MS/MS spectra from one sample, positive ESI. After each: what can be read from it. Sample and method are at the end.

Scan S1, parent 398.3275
0-25% | 398.328 [C23H44NO4+ (precursor)] 339.259 283.264 [C18H35O2+] 255.241 248.199 144.103 125.003 102.091 93.072 86.033 84.079 83.085 [C6H11+] 79.054
25-100% | 85.029 [C4H5O2+]
Result: Ion formula C23H44NO4+; adduct and structure open. Likely class: Fatty Acyls. Eluted at 2.9 min.

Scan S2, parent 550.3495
0-25% | 550.350 [C27H53NO8P+ (precursor)] 548.374 185.078 143.011 [C2H8O5P+] 107.086 104.109 98.985 [H4O4P+] 95.086 [C7H11+] 87.100 85.028 79.054 [C6H7+]
25-100% | 184.074 125.000 86.096 [C5H12N+]
Result: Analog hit: LPC 18:1 | [M+H]+ | delta +27.9949 | +CO. (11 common, 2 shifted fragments) Ion C27H53NO8P+, neutral C27H52NO8P. The formula is firmer than the structure. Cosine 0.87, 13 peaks. Eluted at 3.1 min.

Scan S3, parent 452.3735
0-25% | 452.375 [C27H50NO4+ (precursor)] 393.297 184.075 157.107 144.101 [C7H14NO2+] 121.099 110.072 98.984 97.062 96.871 91.056 86.096 [C5H12N+] 81.070 [C6H9+]
25-100% | 85.028 [C4H5O2+]
Result: Fragments are those of a acylcarnitine. Mass fits CAR 20:2, C27H49NO4, as [M+H]+. The chain is known only by its carbons and double bonds. Eluted at 3.2 min.

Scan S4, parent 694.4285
0-25% | 504.379 503.376 341.308 185.076 135.079 121.064 [C8H9O+] 104.106 98.983 [H4O4P+] 95.085 87.099 81.033 [C5H5O+]
25-100% | 184.074 125.000 86.096 [C5H12N+]
Result: Best formula C34H64NO11P as [M+H]+; not identified further. Eluted at 3.4 min.

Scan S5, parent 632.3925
0-25% | 632.396 [C32H59NO9P+ (precursor)] 491.375 [C30H51O5+] 341.306 [C21H41O3+] 310.307 185.076 124.999 109.066 97.065 [C6H9O+] 87.100 85.031 81.070 [C6H9+] 79.052
25-100% | 184.075 86.096 [C5H12N+]
Result: Ion formula C32H59NO9P+; adduct and structure open. Likely class: Glycerophospholipids. Eluted at 3.6 min.

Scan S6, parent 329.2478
25-100% | 159.117 [C12H15+] 147.115 [C11H15+] 145.101 [C11H13+] 143.089 131.086 [C10H11+] 117.070 [C9H9+] 106.076 105.069 [C8H9+] 105.045 95.085 [C7H11+] 93.070 [C7H9+] 91.053 [C7H7+] 81.069 [C6H9+] 79.052
Result: Ion formula C22H33O2+; adduct and structure open. Eluted at 3.8 min.

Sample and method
Sample origin: Mus musculus
Instrument: maXis
Material: heart tissue
Health: uninfected control
Title: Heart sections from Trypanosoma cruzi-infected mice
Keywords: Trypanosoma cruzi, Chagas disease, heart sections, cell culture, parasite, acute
